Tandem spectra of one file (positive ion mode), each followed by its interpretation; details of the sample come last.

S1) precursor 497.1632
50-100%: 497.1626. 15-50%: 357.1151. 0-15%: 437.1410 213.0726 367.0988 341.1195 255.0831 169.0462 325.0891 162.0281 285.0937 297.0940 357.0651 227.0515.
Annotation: Ion C21H30NaO12+, likely [M+Na]+ of C21H30O12; structure open. Estimated probability 0.99. RT 9.9 min.
Assigned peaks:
  m/z 169.0462 C6H10NaO4+
  m/z 213.0726 C8H14NaO5+
  m/z 227.0515 C8H12NaO6+
  m/z 255.0831 C10H16NaO6+
  m/z 285.0937 C11H18NaO7+
  m/z 297.0940 C12H18NaO7+
  m/z 325.0891 C13H18NaO8+ (C8H12O4 lost)
  m/z 341.1195 C14H22NaO8+ (C7H8O4 lost)
  m/z 357.1151 C14H22NaO9+ (C7H8O3 lost)
  m/z 367.0988 C15H20NaO9+ (C6H10O3 lost)
  m/z 437.1410 C19H26NaO10+ (C2H4O2 lost)
  m/z 497.1626 C21H30NaO12+ precursor

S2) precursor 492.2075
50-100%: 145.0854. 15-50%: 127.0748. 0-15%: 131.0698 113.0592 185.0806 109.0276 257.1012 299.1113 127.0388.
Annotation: Ion C21H34NO12+, likely [M+NH4]+ of C21H30O12; structure open. Estimated probability 0.93. RT 9.9 min.
Assigned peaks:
  m/z 113.0592 C6H9O2+
  m/z 127.0748 C7H11O2+
  m/z 131.0698 C6H11O3+
  m/z 145.0854 C7H13O3+

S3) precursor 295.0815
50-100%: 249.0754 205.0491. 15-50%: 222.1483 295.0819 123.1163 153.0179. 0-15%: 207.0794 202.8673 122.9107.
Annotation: Ion C14H15O7+, likely [M+H]+ of C14H14O7; structure open. Class: Benzopyrans. Estimated probability 0.95. RT 9.9 min.
Candidates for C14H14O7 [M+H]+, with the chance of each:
  O=C(O)C(O)CCCc1cc(=O)c2c(O)cc(O)cc2o1 (in silico) (15%)
  something else (85%)
Assigned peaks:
  m/z 153.0179 C7H5O4+ (C7H10O3 lost)
  m/z 205.0491 C11H9O4+ (C3H6O3 lost)
  m/z 249.0754 C13H13O5+ (CH2O2 lost)
  m/z 295.0819 C14H15O7+ precursor

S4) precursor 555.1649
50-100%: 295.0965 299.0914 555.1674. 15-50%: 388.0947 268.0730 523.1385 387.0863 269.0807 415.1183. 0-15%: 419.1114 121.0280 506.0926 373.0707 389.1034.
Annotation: Unknown. RT 10.0 min.

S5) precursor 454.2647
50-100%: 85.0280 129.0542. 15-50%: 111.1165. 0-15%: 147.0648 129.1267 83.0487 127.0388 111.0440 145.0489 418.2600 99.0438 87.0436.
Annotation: Ion C20H40NO10+, likely [M+NH4]+ of C20H36O10; structure open. Class: Fatty Acyls. Estimated probability 0.99. RT 10.0 min.
Candidates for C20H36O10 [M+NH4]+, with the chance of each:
  C=CC(CCCCC)OC1OC(COC2OC(C)C(O)C(O)C2O)C(O)C(O)C1O (19%)
  something else (81%)
Assigned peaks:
  m/z 83.0487 C5H7O+
  m/z 85.0280 C4H5O2+
  m/z 111.0440 C6H7O2+
  m/z 111.1165 C8H15+
  m/z 127.0388 C6H7O3+
  m/z 129.0542 C6H9O3+
  m/z 129.1267 C8H17O+
  m/z 145.0489 C6H9O4+
  m/z 147.0648 C6H11O4+

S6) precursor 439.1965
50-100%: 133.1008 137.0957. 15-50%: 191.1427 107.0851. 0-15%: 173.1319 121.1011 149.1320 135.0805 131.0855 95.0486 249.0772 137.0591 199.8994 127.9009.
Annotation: Composition C22H31O9+; not identified further. Estimated probability 0.94. RT 10.0 min.
Assigned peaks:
  m/z 95.0486 C6H7O+
  m/z 107.0851 C8H11+
  m/z 121.1011 C9H13+
  m/z 131.0855 C10H11+
  m/z 133.1008 C10H13+
  m/z 135.0805 C9H11O+
  m/z 137.0591 C8H9O2+
  m/z 137.0957 C9H13O+
  m/z 149.1320 C11H17+
  m/z 173.1319 C13H17+
  m/z 191.1427 C13H19O+

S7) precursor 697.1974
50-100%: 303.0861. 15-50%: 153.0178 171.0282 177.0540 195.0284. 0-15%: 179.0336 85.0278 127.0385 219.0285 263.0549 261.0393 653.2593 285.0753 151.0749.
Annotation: Ion C31H37O18+, likely [M+H]+ of C31H36O18; structure open. Class: Flavonoids. Estimated probability 0.99. RT 10.1 min.
Assigned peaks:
  m/z 85.0278 C4H5O2+
  m/z 127.0385 C6H7O3+
  m/z 151.0749 C9H11O2+
  m/z 153.0178 C7H5O4+
  m/z 171.0282 C7H7O5+
  m/z 177.0540 C10H9O3+
  m/z 179.0336 C9H7O4+
  m/z 195.0284 C9H7O5+
  m/z 219.0285 C11H7O5+
  m/z 261.0393 C13H9O6+
  m/z 263.0549 C13H11O6+
  m/z 285.0753 C16H13O5+
  m/z 303.0861 C16H15O6+

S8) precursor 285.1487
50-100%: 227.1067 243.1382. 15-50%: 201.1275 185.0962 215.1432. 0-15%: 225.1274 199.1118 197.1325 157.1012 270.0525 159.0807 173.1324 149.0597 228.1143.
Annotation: Composition C18H21O3+; not identified further. Estimated probability 0.98. RT 10.1 min.
Assigned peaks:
  m/z 149.0597 C9H9O2+ (C9H12O lost)
  m/z 157.1012 C12H13+ (C6H8O3 lost)
  m/z 159.0807 C11H11O+ (C7H10O2 lost)
  m/z 173.1324 C13H17+ (C5H4O3 lost)
  m/z 185.0962 C13H13O+ (C5H8O2 lost)
  m/z 197.1325 C15H17+ (C3H4O3 lost)
  m/z 199.1118 C14H15O+ (C4H6O2 lost)
  m/z 201.1275 C14H17O+ (C4H4O2 lost)
  m/z 215.1432 C15H19O+ (C3H2O2 lost)
  m/z 225.1274 C16H17O+ (C2H4O2 lost)
  m/z 227.1067 C15H15O2+ (C3H6O lost)

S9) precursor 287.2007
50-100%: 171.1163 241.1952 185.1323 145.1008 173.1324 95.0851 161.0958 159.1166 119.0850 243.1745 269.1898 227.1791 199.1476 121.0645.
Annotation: Composition C19H27O2+; not identified further. Estimated probability 0.99. RT 10.1 min.
Assigned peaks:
  m/z 95.0851 C7H11+ (C12H16O2 lost)
  m/z 119.0850 C9H11+ (C10H16O2 lost)
  m/z 121.0645 C8H9O+ (C11H18O lost)
  m/z 145.1008 C11H13+ (C8H14O2 lost)
  m/z 159.1166 C12H15+ (C7H12O2 lost)
  m/z 161.0958 C11H13O+ (C8H14O lost)
  m/z 171.1163 C13H15+ (C6H12O2 lost)
  m/z 173.1324 C13H17+ (C6H10O2 lost)
  m/z 185.1323 C14H17+ (C5H10O2 lost)
  m/z 199.1476 C15H19+ (C4H8O2 lost)
  m/z 227.1791 C17H23+ (C2H4O2 lost)
  m/z 241.1952 C18H25+ (CH2O2 lost)
  m/z 269.1898 C19H25O+ (H2O lost)

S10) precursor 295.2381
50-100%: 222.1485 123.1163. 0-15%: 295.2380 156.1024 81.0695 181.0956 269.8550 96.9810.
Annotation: Ion C17H31N2O2+, likely [M+H]+ of C17H30N2O2; structure open. Estimated probability 0.98. RT 10.2 min.
Candidates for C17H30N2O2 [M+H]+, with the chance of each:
  CC1(C)CC(N2C(=O)CC(C(C)(C)C)C2=O)CC(C)(C)N1 (7%)
  CCC(C)C1CC(=O)N(C2CC(C)(C)NC(C)(C)C2)C1=O (5%)
  CCCCC1CC(=O)N(C2CC(C)(C)NC(C)(C)C2)C1=O (4%)
  CC(C)CC1CC(=O)N(C2CC(C)(C)NC(C)(C)C2)C1=O (3%)
  something else (81%)
Assigned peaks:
  m/z 81.0695 C6H9+
  m/z 123.1163 C9H15+ (C8H16N2O2 lost)
  m/z 181.0956 C9H13N2O2+ (C8H18 lost)
  m/z 222.1485 C13H20NO2+ (C4H11N lost)
  m/z 295.2380 C17H31N2O2+ precursor

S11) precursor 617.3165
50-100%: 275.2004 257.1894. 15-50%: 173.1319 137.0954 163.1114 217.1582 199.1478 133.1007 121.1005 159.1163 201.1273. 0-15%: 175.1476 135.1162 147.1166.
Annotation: Composition C30H49O13+; not identified further. Estimated probability 0.97. RT 10.2 min.
Assigned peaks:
  m/z 121.1005 C9H13+
  m/z 133.1007 C10H13+
  m/z 135.1162 C10H15+
  m/z 137.0954 C9H13O+
  m/z 147.1166 C11H15+
  m/z 159.1163 C12H15+
  m/z 163.1114 C11H15O+
  m/z 173.1319 C13H17+
  m/z 175.1476 C13H19+
  m/z 199.1478 C15H19+
  m/z 201.1273 C14H17O+
  m/z 217.1582 C15H21O+
  m/z 257.1894 C18H25O+
  m/z 275.2004 C18H27O2+

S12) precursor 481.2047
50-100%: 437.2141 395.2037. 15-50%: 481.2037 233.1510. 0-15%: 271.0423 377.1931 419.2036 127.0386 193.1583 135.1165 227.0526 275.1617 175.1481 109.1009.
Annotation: Ion C22H34NaO10+, likely [M+Na]+ of C22H34O10; structure open. Estimated probability 0.96. RT 10.3 min.
Candidates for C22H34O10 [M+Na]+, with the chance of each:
  CC1=CC(=O)CC(C)(C)C1CCC(C)OC1OC(COC(=O)CC(=O)O)C(O)C(O)C1O (35%)
  something else (65%)
Assigned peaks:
  m/z 127.0386 C6H7O3+
  m/z 193.1583 C13H21O+
  m/z 233.1510 C13H22NaO2+
  m/z 271.0423 C9H12NaO8+
  m/z 377.1931 C19H30NaO6+ (C3H4O4 lost)
  m/z 395.2037 C19H32NaO7+ (C3H2O3 lost)
  m/z 419.2036 C21H32NaO7+ (CH2O3 lost)
  m/z 437.2141 C21H34NaO8+ (CO2 lost)
  m/z 481.2037 C22H34NaO10+ precursor

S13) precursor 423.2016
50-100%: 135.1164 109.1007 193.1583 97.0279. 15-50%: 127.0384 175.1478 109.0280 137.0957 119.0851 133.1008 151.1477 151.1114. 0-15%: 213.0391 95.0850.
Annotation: Composition C22H31O8+; not identified further. Estimated probability 0.99. RT 10.3 min.
Assigned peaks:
  m/z 95.0850 C7H11+
  m/z 97.0279 C5H5O2+
  m/z 109.0280 C6H5O2+
  m/z 109.1007 C8H13+
  m/z 119.0851 C9H11+
  m/z 127.0384 C6H7O3+
  m/z 133.1008 C10H13+
  m/z 135.1164 C10H15+
  m/z 137.0957 C9H13O+
  m/z 151.1114 C10H15O+
  m/z 151.1477 C11H19+
  m/z 175.1478 C13H19+
  m/z 193.1583 C13H21O+
  m/z 213.0391 C9H9O6+

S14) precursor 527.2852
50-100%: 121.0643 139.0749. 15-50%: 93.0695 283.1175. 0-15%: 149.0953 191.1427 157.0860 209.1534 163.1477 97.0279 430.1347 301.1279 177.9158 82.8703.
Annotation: Composition C27H43O10+; not identified further. Estimated probability 0.95. RT 10.4 min.
Assigned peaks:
  m/z 93.0695 C7H9+
  m/z 97.0279 C5H5O2+
  m/z 121.0643 C8H9O+
  m/z 139.0749 C8H11O2+
  m/z 149.0953 C10H13O+
  m/z 157.0860 C8H13O3+
  m/z 163.1477 C12H19+
  m/z 191.1427 C13H19O+
  m/z 209.1534 C13H21O2+
  m/z 283.1175 C14H19O6+
  m/z 301.1279 C14H21O7+

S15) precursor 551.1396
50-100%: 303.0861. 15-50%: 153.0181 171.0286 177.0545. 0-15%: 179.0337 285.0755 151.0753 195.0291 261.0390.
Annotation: Ion C25H27O14+, likely [M+H]+ of C25H26O14; structure open. Class: Flavonoids. Estimated probability 0.99. RT 10.4 min.
Candidates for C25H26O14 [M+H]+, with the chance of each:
  COc1ccc(C2CC(=O)c3c(O)cc(OC4OC(COC(=O)CC(=O)O)C(O)C(O)C4O)cc3O2)cc1O (in silico) (19%)
  something else (81%)
Assigned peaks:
  m/z 151.0753 C9H11O2+
  m/z 153.0181 C7H5O4+
  m/z 171.0286 C7H7O5+
  m/z 177.0545 C10H9O3+
  m/z 179.0337 C9H7O4+
  m/z 285.0755 C16H13O5+
  m/z 303.0861 C16H15O6+

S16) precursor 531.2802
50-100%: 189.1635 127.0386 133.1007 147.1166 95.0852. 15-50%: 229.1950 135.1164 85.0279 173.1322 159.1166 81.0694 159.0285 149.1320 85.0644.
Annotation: Composition C26H43O11+; not identified further. Estimated probability 0.92. RT 10.4 min.
Assigned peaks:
  m/z 81.0694 C6H9+
  m/z 85.0279 C4H5O2+
  m/z 85.0644 C5H9O+
  m/z 95.0852 C7H11+
  m/z 127.0386 C6H7O3+
  m/z 133.1007 C10H13+
  m/z 135.1164 C10H15+
  m/z 147.1166 C11H15+
  m/z 149.1320 C11H17+
  m/z 159.0285 C6H7O5+
  m/z 159.1166 C12H15+
  m/z 173.1322 C13H17+
  m/z 189.1635 C14H21+
  m/z 229.1950 C17H25+

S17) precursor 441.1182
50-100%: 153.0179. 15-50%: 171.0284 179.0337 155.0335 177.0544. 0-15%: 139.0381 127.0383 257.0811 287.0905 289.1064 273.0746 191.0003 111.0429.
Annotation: Composition C23H21O9+; not identified further. Estimated probability 0.95. RT 10.5 min.
Assigned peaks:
  m/z 127.0383 C6H7O3+
  m/z 139.0381 C7H7O3+
  m/z 153.0179 C7H5O4+
  m/z 155.0335 C7H7O4+
  m/z 171.0284 C7H7O5+
  m/z 177.0544 C10H9O3+
  m/z 179.0337 C9H7O4+
  m/z 273.0746 C15H13O5+ (C8H8O4 lost)
  m/z 287.0905 C16H15O5+ (C7H6O4 lost)
  m/z 289.1064 C16H17O5+ (C7H4O4 lost)

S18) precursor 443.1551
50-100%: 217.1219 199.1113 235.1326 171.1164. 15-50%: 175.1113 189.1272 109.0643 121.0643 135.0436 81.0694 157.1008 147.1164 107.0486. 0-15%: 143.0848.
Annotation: Formula only (level 4): C20H26O11, [M+H]+. RT 10.5 min.
Assigned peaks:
  m/z 81.0694 C6H9+
  m/z 107.0486 C7H7O+
  m/z 109.0643 C7H9O+
  m/z 121.0643 C8H9O+
  m/z 135.0436 C8H7O2+
  m/z 143.0848 C11H11+
  m/z 147.1164 C11H15+
  m/z 157.1008 C12H13+
  m/z 171.1164 C13H15+
  m/z 175.1113 C12H15O+
  m/z 189.1272 C13H17O+
  m/z 199.1113 C14H15O+
  m/z 217.1219 C14H17O2+
  m/z 235.1326 C14H19O3+

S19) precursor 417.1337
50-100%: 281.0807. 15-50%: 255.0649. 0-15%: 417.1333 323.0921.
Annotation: Not annotated. RT 10.5 min.

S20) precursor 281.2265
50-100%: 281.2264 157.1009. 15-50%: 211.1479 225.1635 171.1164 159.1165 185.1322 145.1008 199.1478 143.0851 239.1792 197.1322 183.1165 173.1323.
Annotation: Composition C21H29+; not identified further. Estimated probability 1.00. RT 10.6 min.
Assigned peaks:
  m/z 143.0851 C11H11+ (C10H18 lost)
  m/z 145.1008 C11H13+ (C10H16 lost)
  m/z 157.1009 C12H13+ (C9H16 lost)
  m/z 159.1165 C12H15+ (C9H14 lost)
  m/z 171.1164 C13H15+ (C8H14 lost)
  m/z 173.1323 C13H17+ (C8H12 lost)
  m/z 183.1165 C14H15+ (C7H14 lost)
  m/z 185.1322 C14H17+ (C7H12 lost)
  m/z 197.1322 C15H17+ (C6H12 lost)
  m/z 199.1478 C15H19+ (C6H10 lost)
  m/z 211.1479 C16H19+ (C5H10 lost)
  m/z 225.1635 C17H21+ (C4H8 lost)
  m/z 239.1792 C18H23+ (C3H6 lost)
  m/z 281.2264 C21H29+ precursor

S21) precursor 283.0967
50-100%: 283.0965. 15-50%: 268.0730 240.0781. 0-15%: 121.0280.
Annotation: Ion C17H15O4+, likely [M+H]+ of C17H14O4; structure open. Class: Flavonoids. Estimated probability 0.98. RT 10.6 min.
Assigned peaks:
  m/z 121.0280 C7H5O2+ (C10H10O2 lost)
  m/z 240.0781 C15H12O3+•
  m/z 268.0730 C16H12O4+•
  m/z 283.0965 C17H15O4+ precursor

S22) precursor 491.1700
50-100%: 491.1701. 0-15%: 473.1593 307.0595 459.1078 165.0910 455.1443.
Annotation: Level 4: C19H21F2N10O4+. RT 10.6 min.
Assigned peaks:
  m/z 455.1443 C19H18FN9O4+•
  m/z 473.1593 C19H19F2N10O3+ (H2O lost)
  m/z 491.1701 C19H21F2N10O4+ precursor

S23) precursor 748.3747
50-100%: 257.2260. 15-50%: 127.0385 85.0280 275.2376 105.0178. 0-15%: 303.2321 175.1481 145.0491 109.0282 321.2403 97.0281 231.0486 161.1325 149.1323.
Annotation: Ion C35H58NO16+, likely [M+NH4]+ of C35H54O16; structure open. Estimated probability 0.98. RT 10.7 min.
Assigned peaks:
  m/z 85.0280 C4H5O2+
  m/z 97.0281 C5H5O2+
  m/z 105.0178 C3H5O4+
  m/z 109.0282 C6H5O2+
  m/z 127.0385 C6H7O3+
  m/z 145.0491 C6H9O4+
  m/z 149.1323 C11H17+
  m/z 161.1325 C12H17+
  m/z 175.1481 C13H19+
  m/z 231.0486 C9H11O7+
  m/z 257.2260 C19H29+
  m/z 321.2403 C20H33O3+

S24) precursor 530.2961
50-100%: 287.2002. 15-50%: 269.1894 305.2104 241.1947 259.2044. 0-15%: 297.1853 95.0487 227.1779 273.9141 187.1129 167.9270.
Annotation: Ion C26H44NO10+, likely [M+NH4]+ of C26H40O10; structure open. Estimated probability 0.94. RT 10.7 min.
Assigned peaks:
  m/z 95.0487 C6H7O+
  m/z 227.1779 C17H23+
  m/z 241.1947 C18H25+
  m/z 259.2044 C18H27O+
  m/z 269.1894 C19H25O+
  m/z 287.2002 C19H27O2+
  m/z 305.2104 C19H29O3+

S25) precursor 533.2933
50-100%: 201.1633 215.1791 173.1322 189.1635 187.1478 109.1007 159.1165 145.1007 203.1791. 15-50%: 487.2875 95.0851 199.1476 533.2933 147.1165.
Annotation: Formula only (level 4): ion C30H45O6S+; adduct uncertain. RT 10.9 min.
Assigned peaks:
  m/z 95.0851 C7H11+
  m/z 109.1007 C8H13+
  m/z 145.1007 C11H13+
  m/z 147.1165 C11H15+
  m/z 159.1165 C12H15+
  m/z 173.1322 C13H17+
  m/z 187.1478 C14H19+
  m/z 189.1635 C14H21+
  m/z 199.1476 C15H19+
  m/z 201.1633 C15H21+
  m/z 203.1791 C15H23+
  m/z 215.1791 C16H23+
  m/z 533.2933 C30H45O6S+ precursor

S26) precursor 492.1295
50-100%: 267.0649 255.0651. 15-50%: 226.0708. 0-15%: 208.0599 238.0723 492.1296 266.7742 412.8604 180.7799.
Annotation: Unassigned. RT 10.9 min.

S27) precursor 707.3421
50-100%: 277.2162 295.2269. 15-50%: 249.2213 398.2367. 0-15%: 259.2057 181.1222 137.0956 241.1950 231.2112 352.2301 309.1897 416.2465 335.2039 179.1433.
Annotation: No confident match or formula. RT 11.1 min.

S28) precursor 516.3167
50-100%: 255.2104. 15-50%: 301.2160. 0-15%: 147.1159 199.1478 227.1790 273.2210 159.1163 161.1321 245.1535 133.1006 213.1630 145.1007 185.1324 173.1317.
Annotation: Ion C26H46NO9+, likely [M+NH4]+ of C26H42O9; structure open. Estimated probability 0.98. RT 11.1 min.
Assigned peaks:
  m/z 133.1006 C10H13+
  m/z 145.1007 C11H13+
  m/z 147.1159 C11H15+
  m/z 159.1163 C12H15+
  m/z 161.1321 C12H17+
  m/z 173.1317 C13H17+
  m/z 185.1324 C14H17+
  m/z 199.1478 C15H19+
  m/z 213.1630 C16H21+
  m/z 227.1790 C17H23+
  m/z 245.1535 C16H21O2+
  m/z 255.2104 C19H27+
  m/z 273.2210 C19H29O+

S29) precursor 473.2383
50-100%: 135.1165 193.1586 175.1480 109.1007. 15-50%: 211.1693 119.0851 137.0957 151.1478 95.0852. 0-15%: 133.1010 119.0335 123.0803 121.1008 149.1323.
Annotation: Composition C23H37O10+; not identified further. Class: Fatty Acyls. Estimated probability 0.99. RT 11.2 min.
Assigned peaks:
  m/z 95.0852 C7H11+
  m/z 109.1007 C8H13+
  m/z 119.0335 C4H7O4+
  m/z 119.0851 C9H11+
  m/z 121.1008 C9H13+
  m/z 123.0803 C8H11O+
  m/z 133.1010 C10H13+
  m/z 135.1165 C10H15+
  m/z 137.0957 C9H13O+
  m/z 149.1323 C11H17+
  m/z 151.1478 C11H19+
  m/z 175.1480 C13H19+
  m/z 193.1586 C13H21O+
  m/z 211.1693 C13H23O2+

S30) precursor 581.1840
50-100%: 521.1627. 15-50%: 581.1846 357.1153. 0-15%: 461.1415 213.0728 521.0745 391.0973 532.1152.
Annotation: Ion C25H34NaO14+, likely [M+Na]+ of C25H34O14; structure open. Estimated probability 0.98. RT 11.3 min.
Assigned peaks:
  m/z 213.0728 C8H14NaO5+
  m/z 357.1153 C14H22NaO9+
  m/z 461.1415 C23H25O10+ (C2H9NaO4 lost)
  m/z 521.1627 C25H29O12+ (H5NaO2 lost)
  m/z 581.1846 C25H34NaO14+ precursor

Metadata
Source: Sorghum bicolor
Acquired on: Orbitrap Fusion
Study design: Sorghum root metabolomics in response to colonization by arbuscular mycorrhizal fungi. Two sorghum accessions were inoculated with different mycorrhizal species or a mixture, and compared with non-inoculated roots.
Run details: strain: accession PI56; material: root; method: HSS T3 reversed-phase LC, positive ESI, Orbitrap Fusion
Dataset: Sorghum Root Metabolomics
Accession: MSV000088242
